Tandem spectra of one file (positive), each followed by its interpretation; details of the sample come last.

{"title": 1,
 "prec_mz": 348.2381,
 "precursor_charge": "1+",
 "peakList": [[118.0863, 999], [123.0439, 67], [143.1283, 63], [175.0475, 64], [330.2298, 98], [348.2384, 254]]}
Tentative composition C17H34NO6+. (p = 0.74). Observed at 2.7 min.
Annotated peaks: 118.0863: C5H12NO2+; 123.0439: C7H7O2+; 348.2384: precursor
Candidates for C17H33NO6 [M+H]+, with the chance of each: CCCCC1CCC(C(=O)NCC(CO)(CO)CO)C(O)C1CO 0.37; CCCCC1CCC(OC(=O)NCC(CO)(CO)CO)C(OC)C1 0.03; something else 0.60

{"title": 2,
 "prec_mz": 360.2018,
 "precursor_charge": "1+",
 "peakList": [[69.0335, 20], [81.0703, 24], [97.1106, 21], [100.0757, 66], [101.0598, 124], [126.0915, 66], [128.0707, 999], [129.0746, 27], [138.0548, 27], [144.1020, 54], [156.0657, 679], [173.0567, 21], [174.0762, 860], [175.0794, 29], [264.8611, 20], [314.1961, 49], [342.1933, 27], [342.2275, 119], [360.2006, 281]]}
Ion C17H30NO7+, likely [M+H]+ of C17H29NO7; structure open. Class: Carboxylic acids and derivatives. (p = 0.90). Observed at 2.7 min.
Annotated peaks: 100.0757: C5H10NO+; 101.0598: C5H9O2+; 126.0915: C7H12NO+; 128.0707: C6H10NO2+; 144.1020: C7H14NO2+; 156.0657: C7H10NO3+; 174.0762: C7H12NO4+; 314.1961: C16H28NO5+; 360.2006: precursor

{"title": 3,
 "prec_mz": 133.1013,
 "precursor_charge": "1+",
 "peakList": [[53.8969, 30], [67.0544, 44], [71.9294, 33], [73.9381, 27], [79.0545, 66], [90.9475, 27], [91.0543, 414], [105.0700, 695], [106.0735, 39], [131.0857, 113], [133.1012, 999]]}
Ion formula C10H13+; adduct and structure open. (p = 1.00). Observed at 2.7 min.
Annotated peaks: 67.0544: C5H7+; 79.0545: C6H7+; 91.0543: C7H7+; 105.0700: C8H9+; 133.1012: precursor

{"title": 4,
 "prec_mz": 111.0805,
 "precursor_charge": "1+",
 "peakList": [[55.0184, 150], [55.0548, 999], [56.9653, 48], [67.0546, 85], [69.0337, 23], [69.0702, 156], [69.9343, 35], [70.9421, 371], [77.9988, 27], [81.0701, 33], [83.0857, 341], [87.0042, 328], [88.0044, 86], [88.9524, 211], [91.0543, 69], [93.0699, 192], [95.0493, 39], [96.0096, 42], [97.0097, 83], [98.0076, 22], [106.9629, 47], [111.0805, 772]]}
Ion formula C7H11O+; adduct and structure open. (p = 0.98). Observed at 2.7 min.
Annotated peaks: 55.0184: C3H3O+; 55.0548: C4H7+; 67.0546: C5H7+; 69.0702: C5H9+; 83.0857: C6H11+; 93.0699: C7H9+; 111.0805: precursor

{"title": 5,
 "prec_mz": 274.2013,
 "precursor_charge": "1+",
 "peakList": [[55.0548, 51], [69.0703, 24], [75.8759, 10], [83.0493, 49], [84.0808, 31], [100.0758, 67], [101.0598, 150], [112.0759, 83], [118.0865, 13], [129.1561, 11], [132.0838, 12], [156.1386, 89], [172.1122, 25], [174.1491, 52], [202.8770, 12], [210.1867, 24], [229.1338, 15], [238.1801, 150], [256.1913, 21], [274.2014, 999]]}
Ion C14H28NO4+, likely [M+H]+ of C14H27NO4; structure open. Class: Fatty Acyls. (p = 0.99). Observed at 2.7 min.
Annotated peaks: 55.0548: C4H7+; 69.0703: C5H9+; 83.0493: C5H7O+; 84.0808: C5H10N+; 100.0758: C5H10NO+; 101.0598: C5H9O2+; 112.0759: C6H10NO+; 118.0865: C5H12NO2+; 156.1386: C9H18NO+; 172.1122: C12H14N+; 174.1491: C9H20NO2+; 238.1801: C14H24NO2+; 256.1913: C14H26NO3+; 274.2014: precursor
Candidates for C14H27NO4 [M+H]+, with the chance of each: O=C(O)CCCCCCCCNCCCCC(=O)O (in silico) 0.16; something else 0.84

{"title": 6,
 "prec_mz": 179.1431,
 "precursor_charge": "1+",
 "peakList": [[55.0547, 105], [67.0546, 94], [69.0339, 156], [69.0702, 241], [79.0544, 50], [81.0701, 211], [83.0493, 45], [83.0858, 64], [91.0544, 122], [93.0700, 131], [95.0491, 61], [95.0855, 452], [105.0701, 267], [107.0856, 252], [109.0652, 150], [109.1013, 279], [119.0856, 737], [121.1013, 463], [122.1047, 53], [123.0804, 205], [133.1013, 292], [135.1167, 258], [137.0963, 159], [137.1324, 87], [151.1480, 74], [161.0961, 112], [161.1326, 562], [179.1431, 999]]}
Ion formula C12H19O+; adduct and structure open. (p = 1.00). Observed at 2.7 min.
Annotated peaks: 55.0547: C4H7+; 67.0546: C5H7+; 69.0339: C4H5O+; 69.0702: C5H9+; 79.0544: C6H7+; 81.0701: C6H9+; 83.0493: C5H7O+; 83.0858: C6H11+; 91.0544: C7H7+; 93.0700: C7H9+; 95.0491: C6H7O+; 95.0855: C7H11+; 105.0701: C8H9+; 107.0856: C8H11+; 109.0652: C7H9O+; 109.1013: C8H13+; 119.0856: C9H11+; 121.1013: C9H13+; 123.0804: C8H11O+; 133.1013: C10H13+; 135.1167: C10H15+; 137.0963: C9H13O+; 137.1324: C10H17+; 151.1480: C11H19+; 161.1326: C12H17+; 179.1431: precursor

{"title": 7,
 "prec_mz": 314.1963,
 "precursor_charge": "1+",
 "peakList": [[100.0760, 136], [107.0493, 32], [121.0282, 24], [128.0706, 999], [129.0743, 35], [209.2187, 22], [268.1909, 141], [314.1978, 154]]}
Ion formula C16H28NO5+; adduct and structure open. (p = 0.99). Observed at 2.7 min.
Annotated peaks: 100.0760: C5H10NO+; 128.0706: C6H10NO2+; 268.1909: C15H26NO3+; 314.1978: precursor

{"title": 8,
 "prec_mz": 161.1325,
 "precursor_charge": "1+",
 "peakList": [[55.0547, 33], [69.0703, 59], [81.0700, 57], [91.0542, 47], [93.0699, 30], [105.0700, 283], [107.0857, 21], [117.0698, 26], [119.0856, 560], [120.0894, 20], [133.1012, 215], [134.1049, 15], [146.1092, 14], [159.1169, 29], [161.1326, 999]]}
Ion formula C12H17+; adduct and structure open. (p = 0.99). Observed at 2.7 min.
Annotated peaks: 55.0547: C4H7+; 69.0703: C5H9+; 81.0700: C6H9+; 91.0542: C7H7+; 93.0699: C7H9+; 105.0700: C8H9+; 117.0698: C9H9+; 119.0856: C9H11+; 133.1012: C10H13+; 161.1326: precursor

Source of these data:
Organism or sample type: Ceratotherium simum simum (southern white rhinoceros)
MS platform: Q Exactive
Study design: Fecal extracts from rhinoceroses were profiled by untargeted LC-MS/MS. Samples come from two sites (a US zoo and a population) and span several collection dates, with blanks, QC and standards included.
Sex: female
Health: healthy
Extract: methanol-water (1:1)
Material: feces
Setting: zoo
Method: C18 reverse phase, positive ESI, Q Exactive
Latitude and longitude as deposited: 32.88 N, 117.23 W
Dataset: SD Zoo - Rhino fecal samples 2019
Tags: Rhino, fecal
